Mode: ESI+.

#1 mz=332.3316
strong (>30%): 91.055 [C7H7+] 240.269 [C16H34N+] 332.332 [precursor]
medium (5-30%): 92.058 241.272
weak (<5%): 242.276
Call: Benzyl-dimethyl-tetradecylammonium, CCCCCCCCCCCCCC[N+](C)(C)Cc1ccccc1 or a close isomer (C23H42N, [M]+). Retention 418 s.
Ranked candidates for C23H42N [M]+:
- 97% Benzyl-dimethyl-tetradecylammonium, CCCCCCCCCCCCCC[N+](C)(C)Cc1ccccc1
- 3% other

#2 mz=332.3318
strong (>30%): 91.055 [C7H7+] 240.269 [C16H34N+] 332.331 [precursor]
medium (5-30%): 92.058 241.272
weak (<5%): 242.276
Call: Benzyl-dimethyl-tetradecylammonium, CCCCCCCCCCCCCC[N+](C)(C)Cc1ccccc1 or a close isomer (C23H42N, [M]+). Retention 423 s.
Ranked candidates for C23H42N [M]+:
- 97% Benzyl-dimethyl-tetradecylammonium, CCCCCCCCCCCCCC[N+](C)(C)Cc1ccccc1
- 3% other

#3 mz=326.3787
strong (>30%): 326.378 [precursor]
medium (5-30%): 186.222 [C12H28N+]
weak (<5%): 184.206 [C12H26N+] 187.225
Call: Didecyl-dimethylammonium, CCCCCCCCCC[N+](C)(C)CCCCCCCCCC or a close isomer (C22H48N, [M]+). Retention 439 s.
Ranked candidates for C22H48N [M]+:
- 96% Didecyl-dimethylammonium, CCCCCCCCCC[N+](C)(C)CCCCCCCCCC
- 4% other

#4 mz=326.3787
strong (>30%): 326.379 [precursor]
medium (5-30%): 186.222 [C12H28N+]
weak (<5%): 184.206 [C12H26N+] 187.225
Call: Didecyl-dimethylammonium, CCCCCCCCCC[N+](C)(C)CCCCCCCCCC or a close isomer (C22H48N, [M]+). Retention 444 s.
Ranked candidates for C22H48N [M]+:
- 96% Didecyl-dimethylammonium, CCCCCCCCCC[N+](C)(C)CCCCCCCCCC
- 4% other

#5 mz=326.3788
strong (>30%): 326.379 [precursor]
medium (5-30%): 186.222 [C12H28N+]
weak (<5%): 184.207 [C12H26N+] 187.226
Call: Didecyl-dimethylammonium, CCCCCCCCCC[N+](C)(C)CCCCCCCCCC or a close isomer (C22H48N, [M]+). Class: Organonitrogen compounds. Retention 446 s.
Ranked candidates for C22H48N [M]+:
- 96% Didecyl-dimethylammonium, CCCCCCCCCC[N+](C)(C)CCCCCCCCCC
- 4% other

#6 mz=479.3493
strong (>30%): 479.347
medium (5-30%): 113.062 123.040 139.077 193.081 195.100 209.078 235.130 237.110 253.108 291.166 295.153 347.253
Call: No confident match or formula. Retention 453 s.

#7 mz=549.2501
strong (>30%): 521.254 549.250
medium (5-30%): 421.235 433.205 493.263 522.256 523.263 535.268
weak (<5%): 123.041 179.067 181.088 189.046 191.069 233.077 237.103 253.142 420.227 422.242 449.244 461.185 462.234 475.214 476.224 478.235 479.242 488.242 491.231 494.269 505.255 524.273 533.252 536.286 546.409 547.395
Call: Unknown. Retention 463 s.

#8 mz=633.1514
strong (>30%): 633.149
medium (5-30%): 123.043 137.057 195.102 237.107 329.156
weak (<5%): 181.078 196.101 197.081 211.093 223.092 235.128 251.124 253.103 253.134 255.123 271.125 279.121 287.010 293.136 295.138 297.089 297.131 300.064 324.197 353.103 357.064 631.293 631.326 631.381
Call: Unknown. Retention 531 s.

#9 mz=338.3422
strong (>30%): 69.070 [C5H9+] 83.087 [C6H11+] 93.069 [C7H9+] 95.086 [C7H11+] 97.064 [C6H9O+] 97.102 [C7H13+] 100.075 [C5H10NO+] 107.086 [C8H11+] 109.102 [C8H13+] 114.091 [C6H12NO+] 121.102 [C9H13+] 128.108 [C7H14NO+] 135.117 [C10H15+] 139.112 [C9H15O+] 149.133 [C11H17+] 303.303 [C22H39+] 338.342 [precursor]
medium (5-30%): 67.055 [C5H7+] 81.070 [C6H9+] 85.101 [C6H13+] 111.082 [C7H11O+] 111.117 [C8H15+] 123.117 [C9H15+] 125.097 [C8H13O+] 125.133 [C9H17+] 137.132 [C10H17+] 142.123 [C8H16NO+] 153.129 [C10H17O+] 156.139 [C9H18NO+] 163.149 [C12H19+] 170.153 [C10H20NO+] 191.180 198.190 296.332 320.331 321.314 [C22H41O+]
Call: [M+H]+ of FA 22:1 amide, C22H43NO; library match, given at the level the spectrum supports. Retention 544 s.

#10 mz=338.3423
strong (>30%): 69.071 [C5H9+] 81.070 [C6H9+] 83.086 [C6H11+] 93.070 [C7H9+] 95.086 [C7H11+] 97.065 [C6H9O+] 97.101 [C7H13+] 100.076 [C5H10NO+] 107.086 [C8H11+] 109.102 [C8H13+] 111.081 [C7H11O+] 111.117 [C8H15+] 114.092 [C6H12NO+] 121.102 [C9H13+] 125.096 [C8H13O+] 128.108 [C7H14NO+] 135.117 [C10H15+] 139.112 [C9H15O+] 149.132 [C11H17+] 163.148 [C12H19+] 303.305 [C22H39+] 321.315 [C22H41O+] 338.342 [precursor]
medium (5-30%): 71.086 [C5H11+] 79.054 [C6H7+] 85.102 [C6H13+] 86.061 [C4H8NO+] 123.117 [C9H15+] 137.133 [C10H17+] 142.123 [C8H16NO+] 153.127 [C10H17O+] 156.139 [C9H18NO+] 167.143 [C11H19O+] 170.155 [C10H20NO+] 177.165 [C13H21+] 296.332 [C20H42N+]
Call: Ion formula C22H44NO+; adduct and structure open. Retention 547 s.

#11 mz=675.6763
strong (>30%): 338.343 [C22H44NO+]
medium (5-30%): 83.088 97.101 [C7H13+] 114.091 [C6H12NO+] 128.106 [C7H14NO+] 135.117 [C10H15+] 149.133 [C11H17+] 303.306 [C22H39+] 321.316 [C22H41O+] 322.320 339.347
weak (<5%): 95.086 97.065 109.101 [C8H13+] 111.081 111.116 [C8H15+] 121.102 123.041 125.096 125.134 137.056 139.112 [C9H15O+] 142.121 156.138 163.149 181.086 184.170 198.186 212.200 226.217 240.233 247.241 254.251 282.277 304.312 340.351
Call: Ion formula C44H87N2O2+; adduct and structure open. Retention 548 s.

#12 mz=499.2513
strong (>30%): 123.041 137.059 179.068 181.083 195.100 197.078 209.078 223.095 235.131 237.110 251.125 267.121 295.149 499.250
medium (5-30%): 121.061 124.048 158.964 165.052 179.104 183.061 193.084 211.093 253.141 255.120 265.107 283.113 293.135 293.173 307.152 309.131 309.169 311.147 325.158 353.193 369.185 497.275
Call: Unknown. Retention 615 s.

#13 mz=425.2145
strong (>30%): 123.041 179.068 [C8H12NaO3+] 195.099 [C9H16NaO3+] 223.094 [C10H16NaO4+] 237.110 295.149
medium (5-30%): 121.063 [C6H10NaO+] 137.058 [C6H10NaO2+] 151.074 [C7H12NaO2+] 153.056 [C8H9O3+] 163.076 [C10H11O2+] 177.089 [C9H14NaO2+] 179.104 [C9H16NaO2+] 180.072 181.083 [C8H14NaO3+] 183.062 [C7H12NaO4+] 193.083 [C9H14NaO3+] 197.079 [C8H14NaO4+] 205.082 [C10H14NaO3+] 209.078 [C9H14NaO4+] 235.098 235.130 [C12H20NaO3+] 238.113 251.087 251.125 [C12H20NaO4+] 253.108 [C13H17O5+] 253.142 255.122 267.118 293.135 [C14H22NaO5+] 307.150 [C15H24NaO5+] 311.147 351.174 423.206 423.235 425.216 [precursor]
Call: Likely formula C20H34O8 ([M+Na]+, ion C20H34NaO8+). Retention 634 s.

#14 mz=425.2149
strong (>30%): 123.042 179.068 [C8H12NaO3+] 181.084 [C8H14NaO3+] 195.100 [C9H16NaO3+] 223.093 [C10H16NaO4+] 235.131 [C12H20NaO3+] 237.110 295.152
medium (5-30%): 121.062 [C6H10NaO+] 137.058 [C6H10NaO2+] 151.072 [C7H12NaO2+] 165.051 177.088 [C9H14NaO2+] 179.105 [C9H16NaO2+] 183.063 [C7H12NaO4+] 193.082 197.079 [C8H14NaO4+] 209.079 [C9H14NaO4+] 221.115 [C11H18NaO3+] 235.095 [C11H16NaO4+] 238.112 239.089 [C10H16NaO5+] 251.088 [C11H16NaO5+] 251.128 253.141 [C12H22NaO4+] 255.119 [C11H20NaO5+] 267.121 277.143 [C14H22NaO4+] 293.137 [C14H22NaO5+] 307.154 335.182 [C17H28NaO5+] 349.161 [C17H26NaO6+] 365.196 423.199 423.238 425.215 [precursor]
Call: Likely formula C20H34O8 ([M+Na]+, ion C20H34NaO8+). Retention 665 s.

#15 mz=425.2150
strong (>30%): 123.042 179.067 195.100 [C9H16NaO3+] 237.110
medium (5-30%): 121.063 [C6H10NaO+] 137.057 [C6H10NaO2+] 163.075 165.050 177.088 [C9H14NaO2+] 179.103 [C9H16NaO2+] 180.071 181.084 [C8H14NaO3+] 183.063 [C7H12NaO4+] 193.084 [C9H14NaO3+] 209.079 [C9H14NaO4+] 219.097 221.114 [C11H18NaO3+] 223.094 [C10H16NaO4+] 235.095 [C11H16NaO4+] 235.130 [C12H20NaO3+] 238.113 239.088 [C10H16NaO5+] 251.125 [C12H20NaO4+] 253.140 [C12H22NaO4+] 255.118 267.118 277.142 [C14H22NaO4+] 293.136 [C14H22NaO5+] 295.152 335.185 363.182 365.159 [C17H26NaO7+] 365.197 423.204 423.235 425.212
Call: Likely formula C20H34O8 ([M+Na]+, ion C20H34NaO8+). Retention 697 s.

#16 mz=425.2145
strong (>30%): 123.042 179.069 [C8H12NaO3+] 181.083 [C8H14NaO3+] 193.084 [C9H14NaO3+] 195.099 [C9H16NaO3+] 237.109 295.153
medium (5-30%): 137.057 [C6H10NaO2+] 151.074 [C7H12NaO2+] 163.074 165.053 [C7H10NaO3+] 177.088 [C9H14NaO2+] 179.104 [C9H16NaO2+] 183.065 197.079 [C8H14NaO4+] 205.084 [C10H14NaO3+] 209.078 [C9H14NaO4+] 221.114 [C11H18NaO3+] 223.095 [C10H16NaO4+] 235.131 238.113 251.091 [C11H16NaO5+] 251.126 253.141 [C12H22NaO4+] 255.121 [C11H20NaO5+] 267.119 [C12H20NaO5+] 277.142 [C14H22NaO4+] 293.135 [C14H22NaO5+] 307.151 [C15H24NaO5+] 311.148 335.188 [C19H27O5+] 365.196 367.171 [C17H28NaO7+] 423.199 423.236 425.217 [precursor]
Call: Likely formula C20H34O8 ([M+Na]+, ion C20H34NaO8+). Retention 698 s.

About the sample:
Organism or sample type: Rhinoceros unicornis
MS platform: maXis
Preparation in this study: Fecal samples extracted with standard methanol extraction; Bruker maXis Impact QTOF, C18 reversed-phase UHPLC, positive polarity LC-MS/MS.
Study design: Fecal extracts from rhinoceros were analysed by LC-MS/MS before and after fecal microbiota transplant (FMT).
Extract: methanol
Material: feces
Method: maXis C18 UHPLC positive
Dataset: SD Zoo - Rhino FMT - Maxis
MassIVE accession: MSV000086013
